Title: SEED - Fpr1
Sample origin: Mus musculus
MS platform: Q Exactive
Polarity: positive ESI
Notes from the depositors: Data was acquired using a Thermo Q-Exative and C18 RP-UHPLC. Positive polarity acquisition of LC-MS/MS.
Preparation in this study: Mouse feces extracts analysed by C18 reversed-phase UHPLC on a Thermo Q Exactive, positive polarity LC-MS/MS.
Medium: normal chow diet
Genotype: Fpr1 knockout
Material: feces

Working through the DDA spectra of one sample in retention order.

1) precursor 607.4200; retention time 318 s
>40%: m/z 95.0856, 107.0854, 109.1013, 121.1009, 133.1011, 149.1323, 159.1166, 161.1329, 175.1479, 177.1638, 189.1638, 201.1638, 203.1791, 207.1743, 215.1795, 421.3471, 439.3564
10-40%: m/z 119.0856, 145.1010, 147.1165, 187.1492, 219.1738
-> Ion C35H59O8+, likely [M+H]+ of C35H58O8; structure open. Likely class: Prenol lipids.
Chance of each structure for C35H58O8 [M+H]+: CC1(C)CC2C3=CCC4C5(C)CCC(O)C(C)(CO)C5CCC4(C)C3(C)CCC2(C)C(OC2OCC(O)C(O)C2O)C1O, p=0.13 | CC1(C)CC2C3=CCC4C5(C)CCC(O)C(C)(CO)C5CCC4(C)C3(C)CCC2(C)C(O)C1OC1OCC(O)C(O)C1O, p=0.05 | not listed, p=0.82
Fragment ions: 95.0856 C7H11+ | 107.0854 C8H11+ | 109.1013 C8H13+ | 119.0856 C9H11+ | 121.1009 C9H13+ | 133.1011 C10H13+ | 145.1010 C11H13+ | 147.1165 C11H15+ | 149.1323 C11H17+ | 159.1166 C12H15+ | 161.1329 C12H17+ | 175.1479 C13H19+ | 177.1638 C13H21+ | 189.1638 C14H21+ | 201.1638 C15H21+ | 203.1791 C15H23+ | 207.1743 C14H23O+ | 215.1795 C16H23+ | 219.1738 C15H23O+ | 439.3564 C30H47O2+ (loss of C5H12O6)

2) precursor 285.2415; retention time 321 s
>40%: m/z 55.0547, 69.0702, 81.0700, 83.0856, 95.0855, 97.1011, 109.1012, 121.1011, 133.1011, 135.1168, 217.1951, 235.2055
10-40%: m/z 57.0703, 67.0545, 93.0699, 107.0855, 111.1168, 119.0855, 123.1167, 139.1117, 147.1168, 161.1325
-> Composition C17H33O3+; not identified further. Likely class: Fatty Acyls.
Fragment ions: 55.0547 C4H7+ | 57.0703 C4H9+ | 67.0545 C5H7+ | 69.0702 C5H9+ | 81.0700 C6H9+ | 83.0856 C6H11+ | 93.0699 C7H9+ (loss of C10H24O3) | 95.0855 C7H11+ (loss of C10H22O3) | 97.1011 C7H13+ (loss of C10H20O3) | 107.0855 C8H11+ (loss of C9H22O3) | 109.1012 C8H13+ (loss of C9H20O3) | 111.1168 C8H15+ (loss of C9H18O3) | 119.0855 C9H11+ (loss of C8H22O3) | 121.1011 C9H13+ (loss of C8H20O3) | 123.1167 C9H15+ (loss of C8H18O3) | 133.1011 C10H13+ (loss of C7H20O3) | 135.1168 C10H15+ (loss of C7H18O3) | 139.1117 C9H15O+ (loss of C8H18O2) | 147.1168 C11H15+ (loss of C6H18O3) | 217.1951 C16H25+ (loss of CH8O3) | 235.2055 C16H27O+ (loss of CH6O2)

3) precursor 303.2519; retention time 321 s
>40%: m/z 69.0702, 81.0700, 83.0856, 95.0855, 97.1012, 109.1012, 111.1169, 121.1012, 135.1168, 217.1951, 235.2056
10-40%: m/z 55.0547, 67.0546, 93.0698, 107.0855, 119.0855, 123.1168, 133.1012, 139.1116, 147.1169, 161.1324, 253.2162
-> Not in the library, but it fragments like Nephrosteranic acid (CCCCCCCCCCCC1OC(=O)C(C)C1C(=O)O) offset by +4.0313 = +H4. Likely C17H34O4, observed as [M+H]+. Treat the relationship as a lead only.
Fragment ions: 55.0547 C4H7+ | 67.0546 C5H7+ | 69.0702 C5H9+ | 81.0700 C6H9+ | 83.0856 C6H11+ | 93.0698 C7H9+ | 95.0855 C7H11+ | 97.1012 C7H13+ | 107.0855 C8H11+ (loss of C9H24O4) | 109.1012 C8H13+ (loss of C9H22O4) | 111.1169 C8H15+ (loss of C9H20O4) | 119.0855 C9H11+ (loss of C8H24O4) | 121.1012 C9H13+ (loss of C8H22O4) | 123.1168 C9H15+ (loss of C8H20O4) | 133.1012 C10H13+ (loss of C7H22O4) | 135.1168 C10H15+ (loss of C7H20O4) | 147.1169 C11H15+ (loss of C6H20O4) | 161.1324 C12H17+ (loss of C5H18O4) | 217.1951 C16H25+ (loss of CH10O4) | 235.2056 C16H27O+ (loss of CH8O3)

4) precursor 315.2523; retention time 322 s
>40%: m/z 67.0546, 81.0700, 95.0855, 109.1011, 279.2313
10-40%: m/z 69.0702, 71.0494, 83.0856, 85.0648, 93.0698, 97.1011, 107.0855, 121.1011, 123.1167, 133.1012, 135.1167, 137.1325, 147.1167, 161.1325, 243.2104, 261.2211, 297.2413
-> Ion C18H35O4+, likely [M+H]+ of C18H34O4; structure open.
Chance of each structure for C18H34O4 [M+H]+: 18-hydroxy-(9,10)-epoxy-octadecanoate, O=C(O)CCCCCCCC1OC1CCCCCCCCO, p=0.10 | not listed, p=0.90
Fragment ions: 67.0546 C5H7+ | 69.0702 C5H9+ | 71.0494 C4H7O+ | 81.0700 C6H9+ | 83.0856 C6H11+ | 85.0648 C5H9O+ | 93.0698 C7H9+ | 95.0855 C7H11+ | 97.1011 C7H13+ | 107.0855 C8H11+ | 109.1011 C8H13+ | 121.1011 C9H13+ (loss of C9H22O4) | 123.1167 C9H15+ (loss of C9H20O4) | 133.1012 C10H13+ (loss of C8H22O4) | 135.1167 C10H15+ (loss of C8H20O4) | 137.1325 C10H17+ (loss of C8H18O4) | 147.1167 C11H15+ (loss of C7H20O4) | 161.1325 C12H17+ (loss of C6H18O4) | 243.2104 C18H27+ (loss of H8O4) | 261.2211 C18H29O+ (loss of 3 H2O) | 279.2313 C18H31O2+ (loss of 2 H2O) | 297.2413 C18H33O3+ (loss of H2O)

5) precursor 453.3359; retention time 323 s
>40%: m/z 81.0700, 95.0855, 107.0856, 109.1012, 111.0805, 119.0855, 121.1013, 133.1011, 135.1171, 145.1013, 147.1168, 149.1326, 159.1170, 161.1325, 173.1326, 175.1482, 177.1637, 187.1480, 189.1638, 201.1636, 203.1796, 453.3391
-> Unknown.

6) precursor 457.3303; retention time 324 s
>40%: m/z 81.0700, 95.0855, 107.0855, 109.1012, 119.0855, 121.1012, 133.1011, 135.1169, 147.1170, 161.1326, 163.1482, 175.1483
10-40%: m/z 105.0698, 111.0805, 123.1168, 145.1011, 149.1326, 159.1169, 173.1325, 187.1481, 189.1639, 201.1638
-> Composition C29H45O4+; not identified further.
Fragment ions: 81.0700 C6H9+ | 95.0855 C7H11+ | 105.0698 C8H9+ | 107.0855 C8H11+ | 109.1012 C8H13+ | 111.0805 C7H11O+ | 119.0855 C9H11+ | 121.1012 C9H13+ | 123.1168 C9H15+ | 133.1011 C10H13+ | 135.1169 C10H15+ | 145.1011 C11H13+ | 147.1170 C11H15+ | 149.1326 C11H17+ | 159.1169 C12H15+ | 161.1326 C12H17+ | 163.1482 C12H19+ | 173.1325 C13H17+ | 175.1483 C13H19+ | 187.1481 C14H19+ | 189.1639 C14H21+ | 201.1638 C15H21+

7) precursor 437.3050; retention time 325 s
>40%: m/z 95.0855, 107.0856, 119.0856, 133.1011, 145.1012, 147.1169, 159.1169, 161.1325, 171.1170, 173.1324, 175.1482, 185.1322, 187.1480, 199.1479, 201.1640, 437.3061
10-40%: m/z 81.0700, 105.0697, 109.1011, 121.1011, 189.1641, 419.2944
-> Composition C29H41O3+; not identified further.
Fragment ions: 81.0700 C6H9+ | 95.0855 C7H11+ | 105.0697 C8H9+ | 107.0856 C8H11+ | 109.1011 C8H13+ | 119.0856 C9H11+ | 121.1011 C9H13+ | 133.1011 C10H13+ | 145.1012 C11H13+ | 147.1169 C11H15+ | 159.1169 C12H15+ | 161.1325 C12H17+ | 171.1170 C13H15+ | 173.1324 C13H17+ | 175.1482 C13H19+ | 185.1322 C14H17+ | 187.1480 C14H19+ | 189.1641 C14H21+ | 199.1479 C15H19+ | 201.1640 C15H21+ | 419.2944 C29H39O2+ (loss of H2O) | 437.3061 C29H41O3+ precursor

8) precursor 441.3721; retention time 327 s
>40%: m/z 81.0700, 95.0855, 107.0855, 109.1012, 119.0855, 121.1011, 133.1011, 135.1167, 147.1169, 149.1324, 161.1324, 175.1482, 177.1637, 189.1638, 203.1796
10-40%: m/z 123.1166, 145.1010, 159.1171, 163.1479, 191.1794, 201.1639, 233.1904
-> Composition C30H49O2+; not identified further. Likely class: Prenol lipids.
Fragment ions: 81.0700 C6H9+ | 95.0855 C7H11+ | 107.0855 C8H11+ | 109.1012 C8H13+ | 119.0855 C9H11+ | 121.1011 C9H13+ | 123.1166 C9H15+ | 133.1011 C10H13+ | 135.1167 C10H15+ | 145.1010 C11H13+ | 147.1169 C11H15+ | 149.1324 C11H17+ | 159.1171 C12H15+ | 161.1324 C12H17+ | 163.1479 C12H19+ | 175.1482 C13H19+ | 177.1637 C13H21+ | 189.1638 C14H21+ | 191.1794 C14H23+ | 201.1639 C15H21+ | 203.1796 C15H23+ | 233.1904 C16H25O+

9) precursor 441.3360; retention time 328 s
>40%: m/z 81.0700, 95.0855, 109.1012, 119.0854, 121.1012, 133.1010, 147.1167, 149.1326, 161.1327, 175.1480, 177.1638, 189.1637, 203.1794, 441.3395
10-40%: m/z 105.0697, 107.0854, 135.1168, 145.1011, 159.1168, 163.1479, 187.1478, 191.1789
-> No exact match. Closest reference: Obeticholic acid, CCC1C(O)C2C3CCC(C(C)CCC(=O)O)C3(C)CCC2C2(C)CCC(O)CC12 ([M+H-2H2O]+ 385.3101), shifted by +56.0262 (+C3H4O). Ion formula C29H45O3+. The link is tentative.
Fragment ions: 81.0700 C6H9+ | 95.0855 C7H11+ | 105.0697 C8H9+ | 107.0854 C8H11+ | 109.1012 C8H13+ | 119.0854 C9H11+ | 121.1012 C9H13+ | 133.1010 C10H13+ | 135.1168 C10H15+ | 145.1011 C11H13+ | 147.1167 C11H15+ | 149.1326 C11H17+ | 159.1168 C12H15+ | 161.1327 C12H17+ | 163.1479 C12H19+ | 175.1480 C13H19+ | 177.1638 C13H21+ | 187.1478 C14H19+ | 189.1637 C14H21+ | 191.1789 C14H23+ | 203.1794 C15H23+ | 441.3395 C29H45O3+ precursor

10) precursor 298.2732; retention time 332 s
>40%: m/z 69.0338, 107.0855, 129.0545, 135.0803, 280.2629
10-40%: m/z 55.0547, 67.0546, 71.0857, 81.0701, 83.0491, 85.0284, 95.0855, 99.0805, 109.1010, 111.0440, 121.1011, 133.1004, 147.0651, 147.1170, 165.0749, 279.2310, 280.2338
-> Composition C18H36NO2+; not identified further.
Fragment ions: 55.0547 C4H7+ | 67.0546 C5H7+ | 69.0338 C4H5O+ | 71.0857 C5H11+ | 81.0701 C6H9+ | 83.0491 C5H7O+ | 85.0284 C4H5O2+ | 95.0855 C7H11+ | 99.0805 C6H11O+ (loss of C12H25NO) | 107.0855 C8H11+ (loss of C10H25NO2) | 109.1010 C8H13+ (loss of C10H23NO2) | 111.0440 C6H7O2+ (loss of C12H29N) | 121.1011 C9H13+ (loss of C9H23NO2) | 133.1004 C10H13+ (loss of C8H23NO2) | 135.0803 C9H11O+ (loss of C9H25NO) | 147.1170 C11H15+ (loss of C7H21NO2) | 280.2629 C18H34NO+ (loss of H2O)

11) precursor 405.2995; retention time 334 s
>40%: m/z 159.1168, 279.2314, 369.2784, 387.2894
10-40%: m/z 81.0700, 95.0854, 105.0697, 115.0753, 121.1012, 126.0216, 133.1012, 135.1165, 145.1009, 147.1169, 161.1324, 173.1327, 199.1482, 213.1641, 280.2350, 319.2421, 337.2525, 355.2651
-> Level 3: C25H40O4 | [M+H]+ | COC(=O)CCC(C)C1CCC2C3CC(=O)C4CC(O)CCC4(C)C3CCC12C or isomer. Class: Lipids and lipid-like molecules / Steroids and steroid derivatives.
Fragment ions: 81.0700 C6H9+ | 95.0854 C7H11+ | 105.0697 C8H9+ | 115.0753 C6H11O2+ | 121.1012 C9H13+ | 133.1012 C10H13+ | 135.1165 C10H15+ | 145.1009 C11H13+ | 147.1169 C11H15+ | 159.1168 C12H15+ | 161.1324 C12H17+ | 173.1327 C13H17+ | 199.1482 C15H19+ | 213.1641 C16H21+ (loss of C9H20O4) | 319.2421 C24H31+ (loss of CH10O4) | 337.2525 C24H33O+ (loss of CH8O3) | 369.2784 C25H37O2+ (loss of 2 H2O) | 387.2894 C25H39O3+ (loss of H2O)

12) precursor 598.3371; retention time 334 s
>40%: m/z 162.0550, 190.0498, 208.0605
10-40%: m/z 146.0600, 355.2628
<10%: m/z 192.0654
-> Unknown.

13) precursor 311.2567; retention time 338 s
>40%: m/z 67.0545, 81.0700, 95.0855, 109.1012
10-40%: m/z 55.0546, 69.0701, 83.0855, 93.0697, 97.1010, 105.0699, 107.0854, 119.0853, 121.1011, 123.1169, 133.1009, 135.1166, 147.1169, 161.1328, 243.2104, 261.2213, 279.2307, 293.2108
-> Composition C19H35O3+; not identified further. Likely class: Fatty Acyls.
Fragment ions: 55.0546 C4H7+ | 67.0545 C5H7+ | 69.0701 C5H9+ | 81.0700 C6H9+ | 83.0855 C6H11+ | 93.0697 C7H9+ | 95.0855 C7H11+ | 97.1010 C7H13+ | 105.0699 C8H9+ | 107.0854 C8H11+ | 109.1012 C8H13+ | 119.0853 C9H11+ (loss of C10H24O3) | 121.1011 C9H13+ (loss of C10H22O3) | 123.1169 C9H15+ (loss of C10H20O3) | 133.1009 C10H13+ (loss of C9H22O3) | 135.1166 C10H15+ (loss of C9H20O3) | 147.1169 C11H15+ (loss of C8H20O3) | 161.1328 C12H17+ (loss of C7H18O3) | 243.2104 C18H27+ (loss of CH8O3) | 261.2213 C18H29O+ (loss of CH6O2) | 279.2307 C18H31O2+ (loss of CH4O)

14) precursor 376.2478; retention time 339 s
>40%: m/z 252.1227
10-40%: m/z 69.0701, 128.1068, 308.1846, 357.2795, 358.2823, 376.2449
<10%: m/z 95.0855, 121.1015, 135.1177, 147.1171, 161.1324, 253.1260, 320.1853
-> Composition C22H34NO4+; not identified further.
Fragment ions: 69.0701 C5H9+ | 95.0855 C7H11+ | 128.1068 C7H14NO+ | 135.1177 C10H15+ | 147.1171 C11H15+ | 252.1227 C13H18NO4+ (loss of C9H16) | 308.1846 C17H26NO4+ (loss of C5H8) | 376.2449 C22H34NO4+ precursor

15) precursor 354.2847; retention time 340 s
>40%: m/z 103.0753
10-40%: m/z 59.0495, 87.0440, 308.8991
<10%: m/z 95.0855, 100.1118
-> Ion C17H40NO6+, likely [M+NH4]+ of C17H36O6; structure open. Likely class: Organooxygen compounds.
Chance of each structure for C17H36O6 [M+NH4]+: CCCCOCCOCCOCOCCOCCOCCCC, p=0.37 | not listed, p=0.63
Fragment ions: 59.0495 C3H7O+ | 87.0440 C4H7O2+ | 103.0753 C5H11O2+

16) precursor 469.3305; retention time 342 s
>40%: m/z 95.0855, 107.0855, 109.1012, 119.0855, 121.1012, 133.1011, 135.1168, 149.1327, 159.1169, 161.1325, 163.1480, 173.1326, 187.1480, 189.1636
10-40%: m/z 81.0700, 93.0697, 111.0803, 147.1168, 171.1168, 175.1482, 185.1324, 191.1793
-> Composition C30H45O4+; not identified further. Likely class: Prenol lipids.
Fragment ions: 81.0700 C6H9+ | 93.0697 C7H9+ | 95.0855 C7H11+ | 107.0855 C8H11+ | 109.1012 C8H13+ | 111.0803 C7H11O+ | 119.0855 C9H11+ | 121.1012 C9H13+ | 133.1011 C10H13+ | 135.1168 C10H15+ | 147.1168 C11H15+ | 149.1327 C11H17+ | 159.1169 C12H15+ | 161.1325 C12H17+ | 163.1480 C12H19+ | 171.1168 C13H15+ | 173.1326 C13H17+ | 175.1482 C13H19+ | 185.1324 C14H17+ | 187.1480 C14H19+ | 189.1636 C14H21+ | 191.1793 C14H23+

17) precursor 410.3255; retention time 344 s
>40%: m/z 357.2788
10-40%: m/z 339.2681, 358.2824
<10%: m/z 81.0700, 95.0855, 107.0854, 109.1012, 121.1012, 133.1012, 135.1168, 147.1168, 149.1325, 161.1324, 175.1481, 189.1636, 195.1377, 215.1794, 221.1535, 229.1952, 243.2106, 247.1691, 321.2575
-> ChenoDeoxyCholic acid, CC(CCC(=O)O)C1CCC2C3C(O)CC4CC(O)CCC4(C)C3CCC12C or a close isomer (C24H40O4, [M+NH4]+). Likely class: Steroids and steroid derivatives.
Chance of each structure for C24H40O4 [M+NH4]+: Deoxycholic acid, CC(CCC(=O)O)C1CCC2C3CCC4CC(O)CCC4(C)C3CC(O)C12C, p=0.30 | ChenoDeoxyCholic acid, CC(CCC(=O)O)C1CCC2C3C(O)CC4CC(O)CCC4(C)C3CCC12C, p=0.11 | Hyodeoxycholic acid, CC(CCC(=O)O)C1CCC2C3CC(O)C4CC(O)CCC4(C)C3CCC12C, p=0.09 | 11beta,12beta-Dihydroxy-5beta-cholan-24-oic Acid, CC(CCC(=O)O)C1CCC2C3CCC4CCCCC4(C)C3C(O)C(O)C12C, p=0.05 | CC(CCC(=O)O)C1CCC2C3CCC4CC(O)CCC4(C)C3C(O)CC12C, p=0.05 | not listed, p=0.40
Fragment ions: 81.0700 C6H9+ | 95.0855 C7H11+ | 107.0854 C8H11+ | 109.1012 C8H13+ | 121.1012 C9H13+ | 133.1012 C10H13+ | 135.1168 C10H15+ | 147.1168 C11H15+ | 149.1325 C11H17+ | 161.1324 C12H17+ | 175.1481 C13H19+ | 189.1636 C14H21+ | 195.1377 C12H19O2+ | 215.1794 C16H23+ (loss of C8H21NO4) | 221.1535 C14H21O2+ (loss of C10H23NO2) | 321.2575 C24H33+ (loss of H11NO4) | 339.2681 C24H35O+ (loss of H9NO3) | 357.2788 C24H37O2+ (loss of 2 H2O + NH3)

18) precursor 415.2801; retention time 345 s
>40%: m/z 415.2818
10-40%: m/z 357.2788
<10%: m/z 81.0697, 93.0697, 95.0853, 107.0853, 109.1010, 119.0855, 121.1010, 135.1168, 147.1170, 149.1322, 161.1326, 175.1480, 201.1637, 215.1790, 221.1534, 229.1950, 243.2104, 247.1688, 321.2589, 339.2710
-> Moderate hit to ChenoDeoxyCholic acid, CC(CCC(=O)O)C1CCC2C3C(O)CC4CC(O)CCC4(C)C3CCC12C; C24H40O4 as [M+Na]+. The formula is firmer than the structure. Ambiguous: Deoxycholic acid (CC(CCC(=O)O)C1CCC2C3CCC4CC(O)CCC4(C)C3CC(O)C12C) fits too. (Lipids and lipid-like molecules > Steroids and steroid derivatives).
Fragment ions: 95.0853 C7H11+ | 107.0853 C8H11+ | 109.1010 C8H13+ | 119.0855 C9H11+ | 121.1010 C9H13+ | 135.1168 C10H15+ | 147.1170 C11H15+ | 149.1322 C11H17+ | 161.1326 C12H17+ | 175.1480 C13H19+ | 201.1637 C15H21+ | 215.1790 C16H23+ | 221.1534 C14H21O2+ (loss of C10H19NaO2) | 229.1950 C17H25+ (loss of C7H15NaO4) | 243.2104 C18H27+ (loss of C6H13NaO4) | 247.1688 C16H23O2+ (loss of C8H17NaO2) | 321.2589 C24H33+ (loss of H7NaO4) | 357.2788 C24H37O2+ (loss of H3NaO2) | 415.2818 C24H40NaO4+ precursor

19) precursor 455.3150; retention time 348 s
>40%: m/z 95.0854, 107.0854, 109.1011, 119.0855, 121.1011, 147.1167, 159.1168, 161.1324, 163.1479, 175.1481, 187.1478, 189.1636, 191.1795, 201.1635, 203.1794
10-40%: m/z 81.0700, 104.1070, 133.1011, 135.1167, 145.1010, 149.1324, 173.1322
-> Composition C29H43O4+; not identified further.
Fragment ions: 81.0700 C6H9+ | 95.0854 C7H11+ | 107.0854 C8H11+ | 109.1011 C8H13+ | 119.0855 C9H11+ | 121.1011 C9H13+ | 133.1011 C10H13+ | 135.1167 C10H15+ | 145.1010 C11H13+ | 147.1167 C11H15+ | 149.1324 C11H17+ | 159.1168 C12H15+ | 161.1324 C12H17+ | 163.1479 C12H19+ | 173.1322 C13H17+ | 175.1481 C13H19+ | 187.1478 C14H19+ | 189.1636 C14H21+ | 191.1795 C14H23+ | 201.1635 C15H21+ | 203.1794 C15H23+

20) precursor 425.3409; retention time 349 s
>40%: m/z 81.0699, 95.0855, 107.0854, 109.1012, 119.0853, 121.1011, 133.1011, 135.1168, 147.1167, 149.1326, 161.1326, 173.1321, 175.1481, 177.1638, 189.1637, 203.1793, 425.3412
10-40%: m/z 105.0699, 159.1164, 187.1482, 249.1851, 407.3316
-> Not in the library, but it fragments like a known compound (CC(=CCCC(C)C1CCC2(C)C3=CCC4C(C)(C)C(=O)CCC4(C)C3CCC12C)C(=O)O) offset by -30.0106 = -CH2O. That gives C29H44O2 ([M+H]+). The formula is firmer than the structure.
Fragment ions: 81.0699 C6H9+ | 95.0855 C7H11+ | 105.0699 C8H9+ | 107.0854 C8H11+ | 109.1012 C8H13+ | 119.0853 C9H11+ | 121.1011 C9H13+ | 133.1011 C10H13+ | 135.1168 C10H15+ | 147.1167 C11H15+ | 149.1326 C11H17+ | 159.1164 C12H15+ | 161.1326 C12H17+ | 173.1321 C13H17+ | 175.1481 C13H19+ | 177.1638 C13H21+ | 187.1482 C14H19+ | 189.1637 C14H21+ | 203.1793 C15H23+ | 249.1851 C16H25O2+ (loss of C13H20) | 407.3316 C29H43O+ (loss of H2O) | 425.3412 C29H45O2+ precursor

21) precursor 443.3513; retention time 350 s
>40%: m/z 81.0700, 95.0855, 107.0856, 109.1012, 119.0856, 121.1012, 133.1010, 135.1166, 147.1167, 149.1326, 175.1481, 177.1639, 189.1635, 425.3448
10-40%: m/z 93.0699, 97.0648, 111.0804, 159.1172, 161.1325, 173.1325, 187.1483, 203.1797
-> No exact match. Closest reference: Soyaspongenol C, CC1(C)C=CC2(C)CCC3(C)C(=CCC4C5(C)CCC(O)C(C)(CO)C5CCC43C)C2C1 ([M+H]+ 441.3727), shifted by +1.9793 (+O -CH2). Likely C29H46O3, observed as [M+H]+. The scaffold is a hypothesis.
Fragment ions: 81.0700 C6H9+ | 93.0699 C7H9+ | 95.0855 C7H11+ | 97.0648 C6H9O+ | 107.0856 C8H11+ | 109.1012 C8H13+ | 111.0804 C7H11O+ | 119.0856 C9H11+ | 121.1012 C9H13+ | 133.1010 C10H13+ | 135.1166 C10H15+ | 147.1167 C11H15+ | 149.1326 C11H17+ | 159.1172 C12H15+ | 161.1325 C12H17+ | 173.1325 C13H17+ | 175.1481 C13H19+ | 177.1639 C13H21+ | 187.1483 C14H19+ | 189.1635 C14H21+ | 203.1797 C15H23+

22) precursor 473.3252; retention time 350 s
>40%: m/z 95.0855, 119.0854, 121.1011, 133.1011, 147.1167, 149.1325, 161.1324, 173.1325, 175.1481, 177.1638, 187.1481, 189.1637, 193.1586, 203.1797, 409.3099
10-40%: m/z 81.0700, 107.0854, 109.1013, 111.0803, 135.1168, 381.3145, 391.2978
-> Level 3: related to the [M+H]+ ion of Platanic acid, CC(=O)C1CCC2(C(=O)O)CCC3(C)C(CCC4C5(C)CCC(O)C(C)(C)C5CCC43C)C12, with +O -H2 (+13.9793 Da). So [M+H]+ of C29H44O5. Probably CH2 oxidized to a carbonyl; the site is not known. Treat the relationship as a lead only.
Fragment ions: 81.0700 C6H9+ | 95.0855 C7H11+ | 107.0854 C8H11+ | 109.1013 C8H13+ | 119.0854 C9H11+ | 121.1011 C9H13+ | 133.1011 C10H13+ | 135.1168 C10H15+ | 147.1167 C11H15+ | 149.1325 C11H17+ | 161.1324 C12H17+ | 173.1325 C13H17+ | 175.1481 C13H19+ | 177.1638 C13H21+ | 187.1481 C14H19+ | 189.1637 C14H21+ | 203.1797 C15H23+ | 391.2978 C28H39O+ (loss of CH6O4) | 409.3099 C28H41O2+ (loss of CH2O2 + H2O)

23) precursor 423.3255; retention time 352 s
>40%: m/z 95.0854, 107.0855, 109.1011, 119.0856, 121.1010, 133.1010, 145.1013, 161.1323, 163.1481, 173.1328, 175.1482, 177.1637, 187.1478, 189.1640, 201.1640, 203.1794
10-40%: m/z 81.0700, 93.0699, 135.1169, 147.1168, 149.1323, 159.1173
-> Composition C29H43O2+; not identified further.
Fragment ions: 81.0700 C6H9+ | 93.0699 C7H9+ | 95.0854 C7H11+ | 107.0855 C8H11+ | 109.1011 C8H13+ | 119.0856 C9H11+ | 121.1010 C9H13+ | 133.1010 C10H13+ | 135.1169 C10H15+ | 145.1013 C11H13+ | 147.1168 C11H15+ | 149.1323 C11H17+ | 159.1173 C12H15+ | 161.1323 C12H17+ | 163.1481 C12H19+ | 173.1328 C13H17+ | 175.1482 C13H19+ | 177.1637 C13H21+ | 187.1478 C14H19+ | 189.1640 C14H21+ | 201.1640 C15H21+ | 203.1794 C15H23+

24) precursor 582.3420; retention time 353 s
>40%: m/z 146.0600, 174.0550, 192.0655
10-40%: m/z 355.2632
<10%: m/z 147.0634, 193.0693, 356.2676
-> Ion C34H48NO7+, likely [M+H]+ of C34H47NO7; structure open. Likely class: Steroids and steroid derivatives.
Chance of each structure for C34H47NO7 [M+H]+: CC(CCC(=O)O)C1CCC2C3C(O)CC4CC(OC(=O)CC5C(=O)Nc6ccccc65)CCC4(C)C3CC(O)C12C (in silico), p=0.17 | not listed, p=0.83
Fragment ions: 146.0600 C9H8NO+ | 174.0550 C10H8NO2+ | 192.0655 C10H10NO3+ | 355.2632 C24H35O2+

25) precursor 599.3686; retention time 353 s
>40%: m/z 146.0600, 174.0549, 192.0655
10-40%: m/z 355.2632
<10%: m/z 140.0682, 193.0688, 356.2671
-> Ion C34H51N2O7+, likely [M+NH4]+ of C34H47NO7; structure open. Likely class: Steroids and steroid derivatives.
Chance of each structure for C34H47NO7 [M+NH4]+: CC(CCC(=O)O)C1CCC2C3C(O)CC4CC(OC(=O)CC5C(=O)Nc6ccccc65)CCC4(C)C3CC(O)C12C (in silico), p=0.15 | not listed, p=0.85
Fragment ions: 146.0600 C9H8NO+ | 174.0549 C10H8NO2+ | 192.0655 C10H10NO3+ | 355.2632 C24H35O2+
